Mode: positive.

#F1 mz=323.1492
dominant [>50%]: 217.1221 [C14H17O2+]	231.1385 [C15H19O2+ (loss of C2H4O4)]	259.1337 [C16H19O3+ (loss of CH2O2 + H2O)]	277.1440 [C16H21O4+ (loss of CH2O2)]	305.1389 [C17H21O5+ (loss of H2O)]	305.1755	323.1508 [C17H23O6+ precursor]
major [15-50%]: 133.1014 [C10H13+]	145.1010 [C11H13+]	157.1016 [C12H13+]	159.1175 [C12H15+]	161.0965 [C11H13O+]	171.1168 [C13H15+]	173.0965 [C12H13O+]	175.1115 [C12H15O+]	189.0912 [C12H13O2+]	203.1068 [C13H15O2+]	217.0861 [C13H13O3+]	231.1020 [C14H15O3+ (loss of C3H8O3)]	245.1174 [C15H17O3+ (loss of C2H6O3)]	263.1282 [C15H19O4+ (loss of C2H4O2)]	287.1284 [C17H19O4+ (loss of 2 H2O)]
Call: Ion C17H23O6+, likely [M+H]+ of C17H22O6; structure open. Confidence 0.89. Retention time: 0.1 min.

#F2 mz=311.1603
dominant [>50%]: 311.1615 [C15H23N2O5+ precursor]
major [15-50%]: 179.1181 [C10H15N2O+]	249.1601 [C14H21N2O2+ (loss of CH2O3)]	275.1391 [C15H19N2O3+ (loss of 2 H2O)]	293.1138	293.1499 [C15H21N2O4+ (loss of H2O)]
minor [4-15%]: 124.0759 [C7H10NO+]	138.0551 [C7H8NO2+]	248.0918 [C13H14NO4+ (loss of C2H9NO)]	265.1185 [C13H17N2O4+ (loss of C2H6O)]	294.0982	294.1357
trace [<4%]: 98.0601 [C5H8NO+]	136.0758 [C8H10NO+]	156.0652 [C7H10NO3+]	159.0802 [C11H11O+]	177.0905 [C11H13O2+]	205.0839	248.1288 [C14H18NO3+ (loss of CH5NO2)]	265.1546 [C14H21N2O3+ (loss of CH2O2)]	275.1024	276.0875
Call: Ion formula probably C15H23N2O5+. Confidence 0.65. Retention time: 2.7 min.

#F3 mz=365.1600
dominant [>50%]: 99.0442 [C5H7O2+]	255.1383 [C17H19O2+]	301.1441 [C18H21O4+ (loss of CH2O2 + H2O)]	301.1802	329.1385 [C19H21O5+ (loss of 2 H2O)]	329.1756	347.1494 [C19H23O6+ (loss of H2O)]	347.1868	365.1603 [C19H25O7+ precursor]
major [15-50%]: 107.0857 [C8H11+]	119.0857 [C9H11+]	135.0805 [C9H11O+]	145.1013 [C11H13+]	157.1014 [C12H13+]	171.1171 [C13H15+]	241.1230 [C16H17O2+]	259.1328 [C16H19O3+]	273.1490 [C17H21O3+ (loss of C2H4O4)]	283.1333 [C18H19O3+ (loss of CH6O4)]	283.1694	287.1284 [C17H19O4+ (loss of C2H6O3)]	319.1545 [C18H23O5+ (loss of CH2O2)]
Call: The ion is C19H25O7+. Confidence 1.00. Retention time: 6.1 min.

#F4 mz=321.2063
dominant [>50%]: 81.0701 [C6H9+]	93.0700 [C7H9+]	95.0856 [C7H11+]	107.0856 [C8H11+]	109.0649 [C7H9O+]	109.1013 [C8H13+]	119.0857 [C9H11+]	121.1012 [C9H13+]	133.1013 [C10H13+]	145.1013 [C11H13+]	159.1170 [C12H15+]	257.1902 [C18H25O+ (loss of CH2O2 + H2O)]	275.2011 [C18H27O2+ (loss of CH2O2)]	285.1852 [C19H25O2+ (loss of 2 H2O)]	303.1956 [C19H27O3+ (loss of H2O)]	321.2053 [C19H29O4+ precursor]
major [15-50%]: 85.0649 [C5H9O+]	105.0700 [C8H9+]	147.1170 [C11H15+]	173.1329 [C13H17+]	261.1853 [C17H25O2+ (loss of C2H4O2)]	303.1594
Call: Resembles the [M+H-H2O]+ spectrum of Dihydroartemisinin (CC1CCC2C(C)C(O)OC3OC4(C)CCC1C32OO4, m/z 267.1591); the precursor differs by +C4H6. Ion formula C19H29O4+. The link is tentative. Retention time: 9.4 min.

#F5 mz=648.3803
dominant [>50%]: 89.0599 [C4H9O2+]	133.0861 [C6H13O3+]
major [15-50%]: 87.0443 [C4H7O2+]	99.0442 [C5H7O2+]	111.0442 [C6H7O2+]	155.0706 [C8H11O3+]
minor [4-15%]: 81.0339 [C5H5O+]	83.0494 [C5H7O+]	95.0493 [C6H7O+]	109.0650 [C7H9O+]	113.0599 [C6H9O2+]	125.0599 [C7H9O2+]	129.0550 [C6H9O3+]	131.0705 [C6H11O3+]	137.0599 [C8H9O2+]	173.0813 [C8H13O4+]	177.1124 [C8H17O4+]	195.1228 [C8H19O5+]	199.0967 [C10H15O4+]	243.1219	287.1508	631.3546 [C28H55O15+ (loss of NH3)]
Call: Ion C28H58NO15+, likely [M+NH4]+ of C28H54O15; structure open. Confidence 0.97. Retention time: 4.6 min.
Structure candidates for C28H54O15 [M+NH4]+, most likely first: OCCOCCOCCOCCOCCOCCOC1COC2C(OCCOCCOCCOCCOCCO)COC12 (in silico): 0.14; not listed: 0.86

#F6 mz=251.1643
dominant [>50%]: 83.0858 [C6H11+]	99.0442	233.1538 [C15H21O2+ (loss of H2O)]	251.1646 [C15H23O3+ precursor]
major [15-50%]: 95.0856 [C7H11+]	105.0700 [C8H9+]	107.0856 [C8H11+]	109.1013 [C8H13+]	121.1013 [C9H13+]	131.0856 [C10H11+]	133.1013 [C10H13+]	145.1013 [C11H13+]	147.1170 [C11H15+]	173.1326 [C13H17+ (loss of C2H6O3)]	175.1120 [C12H15O+ (loss of C3H8O2)]	187.1484 [C14H19+ (loss of CH2O2 + H2O)]	191.1067 [C12H15O2+ (loss of C3H8O)]	191.1432 [C13H19O+ (loss of C2H4O2)]	205.1589 [C14H21O+ (loss of CH2O2)]	209.0968	215.1433 [C15H19O+ (loss of 2 H2O)]	233.1172
Call: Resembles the [M+H]+ spectrum of Damsin (C=C1C(=O)OC2C1CCC(C)C1CCC(=O)C12C, m/z 249.1485); the precursor differs by +H2. Formula C15H22O3, [M+H]+. Treat the relationship as a lead only. Retention time: 8.3 min.

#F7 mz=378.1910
dominant [>50%]: 299.1287 [C18H19O4+ (loss of C2H9NO2)]	325.1441 [C20H21O4+ (loss of 2 H2O + NH3)]	361.1648 [C20H25O6+ (loss of NH3)]
major [15-50%]: 284.1046 [C17H16O4+•]	297.1488 [C19H21O3+ (loss of CH7NO3)]	315.1596 [C19H23O4+ (loss of CH5NO2)]	343.1542 [C20H23O5+ (loss of H2O + NH3)]	378.1936 [C20H28NO6+ precursor]
minor [4-15%]: 252.0786	255.1389 [C17H19O2+]	258.0893 [C15H14O4+•]	261.0914 [C18H13O2+]	267.1021 [C17H15O3+]	269.1543 [C18H21O2+]	271.1692 [C18H23O2+]	293.1164	299.1642 [C19H23O3+ (loss of CH5NO3)]	301.1440 [C18H21O4+ (loss of C2H7NO2)]	325.1785	343.1912	360.1837	361.2029
Call: The ion is C20H28NO6+. Confidence 0.99. Retention time: 7.1 min.

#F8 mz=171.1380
dominant [>50%]: 171.1380 [C10H19O2+ precursor]
major [15-50%]: 99.0806 [C6H11O+ (loss of C4H8O)]	100.1122	139.1119 [C9H15O+ (loss of CH4O)]
minor [4-15%]: 79.0545 [C6H7+ (loss of C4H12O2)]	81.0702 [C6H9+ (loss of C4H10O2)]	83.0493 [C5H7O+ (loss of C5H12O)]	83.0857 [C6H11+ (loss of C4H8O2)]	93.0700 [C7H9+ (loss of C3H10O2)]	95.0856 [C7H11+ (loss of C3H8O2)]	97.0649 [C6H9O+ (loss of C4H10O)]	111.1170 [C8H15+ (loss of C2H4O2)]	121.1013 [C9H13+ (loss of CH6O2)]	156.0936
trace [<4%]: 89.0710	97.1013 [C7H13+ (loss of C3H6O2)]	101.0597 [C5H9O2+ (loss of C5H10)]	107.0856 [C8H11+ (loss of C2H8O2)]	111.0805 [C7H11O+ (loss of C3H8O)]	142.1467	143.0857	153.1275 [C10H17O+ (loss of H2O)]
Call: Ion C10H19O2+, likely [M+H]+ of C10H18O2; structure open. Confidence 0.96. Retention time: 9.3 min.

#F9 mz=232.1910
dominant [>50%]: 88.0759 [C4H10NO+]	106.0864 [C4H12NO2+]
major [15-50%]: 171.1381 [C10H19O2+ (loss of C2H7NO)]
minor [4-15%]: 109.1013 [C8H13+]	137.0962 [C9H13O+ (loss of C3H13NO2)]	155.1068 [C9H15O2+ (loss of C3H11NO)]	165.0912	197.1174	214.1804 [C12H24NO2+ (loss of H2O)]	232.1907 [C12H26NO3+ precursor]
Call: The ion is C12H26NO3+. Class: Fatty Acyls. Confidence 1.00. Retention time: 6.6 min.

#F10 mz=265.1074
dominant [>50%]: 149.0235 [C8H5O3+]
major [15-50%]: 207.0654 [C11H11O4+ (loss of C3H6O)]	265.1075 [C14H17O5+ precursor]
minor [4-15%]: 159.1172 [C12H15+]	161.0600 [C10H9O2+]	189.0548 [C11H9O3+ (loss of C3H8O2)]	201.1276	219.1377	247.1334
Call: The ion is C14H17O5+. Confidence 1.00. Retention time: 5.5 min.

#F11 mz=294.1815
dominant [>50%]: 277.1551 [C15H21N2O3+ (loss of NH3)]
major [15-50%]: 232.1336 [C14H18NO2+ (loss of CH6N2O)]
minor [4-15%]: 190.1227 [C12H16NO+]	204.1386 [C13H18NO+ (loss of C2H6N2O2)]
Call: The ion is C15H24N3O3+. Confidence 0.99. Retention time: 4.4 min.

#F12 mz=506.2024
dominant [>50%]: 149.0235 [C8H5O3+]	207.0654 [C11H11O4+]	265.1073 [C14H17O5+]
minor [4-15%]: 189.0547 [C11H9O3+]
Call: Ion C25H32NO10+, likely [M+NH4]+ of C25H28O10; structure open. Confidence 0.96. Retention time: 8.5 min.
Structure candidates for C25H28O10 [M+NH4]+, most likely first: CC(O)COC(=O)c1ccc(C(=O)OCC(C)OC(=O)c2ccc(C(=O)OCC(C)O)cc2)cc1: 0.06; CC(O)COC(=O)c1ccccc1C(=O)OCC(C)OC(=O)c1ccccc1C(=O)OCC(C)O (in silico): 0.04; not listed: 0.90

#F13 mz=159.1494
dominant [>50%]: 103.0867 [C4H11N2O+ (loss of C4H8)]	159.1493 [C8H19N2O+ precursor]
minor [4-15%]: 131.0857
Call: Ion C8H19N2O+, likely [M+H]+ of C8H18N2O; structure open. Confidence 1.00. Retention time: 9.5 min.
Structure candidates for C8H18N2O [M+H]+, most likely first: N-Nitrosodibutylamine (NDBA), CCCCN(CCCC)N=O: 0.21; N,N-bis(2-methylpropyl)nitrous amide, CC(C)CN(CC(C)C)N=O: 0.04; not listed: 0.75

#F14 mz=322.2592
dominant [>50%]: 115.0755 [C6H11O2+]	173.1539 [C10H21O2+]
major [15-50%]: 115.1119 [C7H15O+]
minor [4-15%]: 95.0857 [C7H11+]	97.0650 [C6H9O+]	117.0911 [C6H13O2+]	191.1279 [C9H19O4+]	199.1695	259.1701	287.1646	287.2008	305.1764
Call: Ion C16H36NO5+, likely [M+NH4]+ of C16H32O5; structure open. Confidence 0.90. Retention time: 9.6 min.

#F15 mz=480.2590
dominant [>50%]: 192.1386 [C12H18NO+]	427.2110 [C25H31O6+ (loss of 2 H2O + NH3)]	445.2299
major [15-50%]: 83.0493 [C5H7O+]	93.0701 [C7H9+]	95.0495 [C6H7O+]	95.0858 [C7H11+]	107.0858 [C8H11+]	109.0647 [C7H9O+]	109.1013 [C8H13+]	119.0858 [C9H11+]	121.1013 [C9H13+]	123.0806 [C8H11O+]	133.1016 [C10H13+]	145.1014 [C11H13+]	159.1172 [C12H15+]	161.0961 [C11H13O+]	381.2086	385.2049	399.2208	463.1927	463.2464
Call: The ion is C25H38NO8+. Confidence 0.99. Retention time: 7.9 min.

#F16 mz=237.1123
dominant [>50%]: 121.1012 [C9H13+]	145.1014 [C11H13+ (loss of C2H4O4)]	173.0965 [C12H13O+ (loss of CH2O2 + H2O)]	177.0913 [C11H13O2+ (loss of C2H4O2)]	191.1067 [C12H15O2+ (loss of CH2O2)]	219.1014 [C13H15O3+ (loss of H2O)]	219.1372	237.1127 [C13H17O4+ precursor]
major [15-50%]: 93.0701 [C7H9+]	105.0698 [C8H9+]	107.0858 [C8H11+]	119.0860 [C9H11+]	131.0860 [C10H11+]	133.1015 [C10H13+]	135.0806 [C9H11O+]	149.0964 [C10H13O+ (loss of C3H4O3)]	163.0754 [C10H11O2+ (loss of C3H6O2)]	163.1122 [C11H15O+ (loss of C2H2O3)]	173.1331	177.1277	191.0702	191.1431
Call: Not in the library, but it fragments like a known compound (CC(C(=O)O)=C1CCC2(C)CCC(=O)C(C)C2C1=O) offset by -28.0313 = -C2H4. That gives C13H16O4 ([M+H]+). The link is tentative. Retention time: 0.3 min.

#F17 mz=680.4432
dominant [>50%]: 89.0599 [C4H9O2+]	133.0861 [C6H13O3+]
major [15-50%]: 87.0443 [C4H7O2+]	99.0806 [C6H11O+]	177.1124 [C8H17O4+]
minor [4-15%]: 81.0702 [C6H9+]	113.0961 [C7H13O+]	131.0704 [C6H11O3+]	143.1069 [C8H15O2+]	187.1331 [C10H19O3+]	231.1594 [C12H23O4+]	239.1494 [C10H23O6+]	663.4159 [C30H63O15+ (loss of NH3)]
Call: Ion C30H66NO15+, likely [M+NH4]+ of C30H62O15; structure open. Class: Organooxygen compounds. Confidence 0.98. Retention time: 5.8 min.
Structure candidates for C30H62O15 [M+NH4]+, most likely first: CCC(COCCOCCOCCOCCO)(COCCOCCOCCOCCO)COCCOCCOCCOCCO (in silico): 0.10; OCCOCCOCCOCCOCCOCCOCCCCOCCOCCOCCOCCOCCOCCOCCO: 0.04; not listed: 0.86

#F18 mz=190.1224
dominant [>50%]: 119.0493 [C8H7O+ (loss of C4H9N)]	190.1226 [C12H16NO+ precursor]
minor [4-15%]: 105.0337 [C7H5O+ (loss of C5H11N)]	109.0649 [C7H9O+ (loss of C5H7N)]	119.0857 [C9H11+ (loss of C3H5NO)]	149.0232
trace [<4%]: 91.0542 [C7H7+ (loss of C5H9NO)]
Call: The ion is C12H16NO+. Confidence 1.00. Retention time: 8.0 min.

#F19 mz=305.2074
dominant [>50%]: 117.0660 [C4H9N2O2+]
major [15-50%]: 99.0554 [C4H7N2O+]	100.0394 [C4H6NO2+]	287.1968 [C14H27N2O4+ (loss of H2O)]
minor [4-15%]: 89.0712 [C3H9N2O+]	122.0602 [C7H8NO+]	135.0763 [C4H11N2O3+]	135.1170 [C10H15+]	153.1276 [C10H17O+]	157.1014 [C12H13+]	159.0770 [C6H11N2O3+]	171.1169 [C13H15+]	199.1119	241.1227	251.1765 [C14H23N2O2+ (loss of 3 H2O)]	259.1337	269.1861 [C14H25N2O3+ (loss of 2 H2O)]	270.1704 [C14H24NO4+ (loss of H2O + NH3)]	273.1244	287.1295	287.1647	288.1812 [C14H26NO5+ (loss of NH3)]
Call: Ion C14H29N2O5+, likely [M+H]+ of C14H28N2O5; structure open. Confidence 0.94. Retention time: 5.7 min.
Structure candidates for C14H28N2O5 [M+H]+, most likely first: CCCCCCCC(O)CC(=O)NC(C(=O)O)C(O)CN (in silico): 0.12; not listed: 0.88

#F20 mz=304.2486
dominant [>50%]: 106.0864 [C4H12NO2+]
major [15-50%]: 88.0759 [C4H10NO+]	286.2381 [C16H32NO3+ (loss of H2O)]
minor [4-15%]: 225.1852 [C14H25O2+ (loss of C2H9NO2)]
Call: Ion C16H34NO4+, likely [M+H]+ of C16H33NO4; structure open. Class: Fatty Acyls. Confidence 0.98. Retention time: 6.5 min.
Structure candidates for C16H33NO4 [M+H]+, most likely first: O=C(CCCCCCCCCCCO)N(CCO)CCO (in silico): 0.11; O=C(CCCCCCCCCCCO)OCCNCCO (in silico): 0.03; not listed: 0.86

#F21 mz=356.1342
dominant [>50%]: 103.0391 [C4H7O3+]
major [15-50%]: 87.0442 [C4H7O2+]	275.1285	303.1236	321.0977 [C16H17O7+ (loss of H2O + NH3)]	321.1346	339.1461
minor [4-15%]: 89.0599 [C4H9O2+]	113.0598 [C6H9O2+]	133.0861 [C6H13O3+]	147.0654 [C6H11O4+]	207.1231	229.1226 [C15H17O2+]	235.1177 [C10H19O6+]	257.1178	275.0926 [C15H15O5+ (loss of CH7NO3)]	293.1029 [C15H17O6+ (loss of CH5NO2)]	293.1393	303.0874 [C16H15O6+ (loss of 2 H2O + NH3)]	338.1247 [C16H20NO7+ (loss of H2O)]	339.1082 [C16H19O8+ (loss of NH3)]	356.1345 [C16H22NO8+ precursor]
Call: The ion is C16H22NO8+. This ion alone may not settle the call. Confidence 0.91. Retention time: 3.9 min.

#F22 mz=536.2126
dominant [>50%]: 149.0235 [C8H5O3+]	207.0655 [C11H11O4+]
major [15-50%]: 265.1071 [C14H17O5+]	295.1180 [C15H19O6+]
minor [4-15%]: 89.0599 [C4H9O2+]	189.0547 [C11H9O3+]	193.0497 [C10H9O4+]	251.0911 [C13H15O5+]
Call: Ion C26H34NO11+, likely [M+NH4]+ of C26H30O11; structure open. Confidence 0.97. Retention time: 8.1 min.

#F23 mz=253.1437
dominant [>50%]: 207.1381 [C13H19O2+ (loss of CH2O2)]	235.1331 [C14H19O3+ (loss of H2O)]	253.1434 [C14H21O4+ precursor]
major [15-50%]: 97.0649 [C6H9O+]	107.0856 [C8H11+]	123.0805 [C8H11O+]	151.0755 [C9H11O2+]	189.1275 [C13H17O+ (loss of CH2O2 + H2O)]	193.1225 [C12H17O2+ (loss of C2H4O2)]	217.1227 [C14H17O2+ (loss of 2 H2O)]
minor [4-15%]: 85.0649 [C5H9O+]	93.0700 [C7H9+]	95.0856 [C7H11+]	111.0805 [C7H11O+]	119.0856 [C9H11+]	125.0962 [C8H13O+]	133.1013 [C10H13+]	139.0755 [C8H11O2+]	147.1170 [C11H15+]	151.1119 [C10H15O+]	175.1119 [C12H15O+ (loss of C2H6O3)]	199.1119
Call: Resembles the [M+H]+ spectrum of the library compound (CC(C(=O)O)=C1CCC2(C)CCC(=O)C(C)C2C1=O, m/z 265.1434); the precursor differs by -C. So [M+H]+ of C14H20O4. The formula is firmer than the structure. Retention time: 6.1 min.

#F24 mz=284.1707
dominant [>50%]: 117.0547 [C5H9O3+]
major [15-50%]: 89.0598 [C4H9O2+]	133.0860 [C6H13O3+]	267.1448 [C11H23O7+ (loss of NH3)]
minor [4-15%]: 161.0811
Call: Ion C11H26NO7+, likely [M+NH4]+ of C11H22O7; structure open. Confidence 1.00. Retention time: 3.4 min.

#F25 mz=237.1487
dominant [>50%]: 107.0857 [C8H11+]	121.1013 [C9H13+]	159.1171 [C12H15+ (loss of C2H6O3)]	161.1327 [C12H17+ (loss of C2H4O3)]	173.1327 [C13H17+ (loss of CH2O2 + H2O)]	177.1276 [C12H17O+ (loss of C2H4O2)]	201.1640	219.1384 [C14H19O2+ (loss of H2O)]	237.1487 [C14H21O3+ precursor]
major [15-50%]: 93.0700 [C7H9+]	95.0856 [C7H11+]	105.0700 [C8H9+]	109.0650 [C7H9O+]	109.1013 [C8H13+]	119.0857 [C9H11+]	133.1013 [C10H13+]	145.1014 [C11H13+ (loss of C3H8O3)]	177.0912 [C11H13O2+ (loss of C3H8O)]	191.1431 [C13H19O+ (loss of CH2O2)]	192.1384	205.1225	219.1738
Call: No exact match. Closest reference: Walleminone, C=C1CC(O)C(O)C(C)C(=O)CC2C1CC2(C)C ([M+H-H2O]+ 235.1693), shifted by +1.9793 (+O -CH2). Ion formula C14H21O3+. Treat the relationship as a lead only. Retention time: 8.3 min.

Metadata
Source given for the study: environmental samples
MS platform: Q Exactive
Study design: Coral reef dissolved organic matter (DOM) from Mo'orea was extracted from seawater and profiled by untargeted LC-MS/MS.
Setting: coral reef, Mo'orea
Method: Q Exactive LC-MS/MS, PPL extract
Material: seawater DOM (PPL extract)
Data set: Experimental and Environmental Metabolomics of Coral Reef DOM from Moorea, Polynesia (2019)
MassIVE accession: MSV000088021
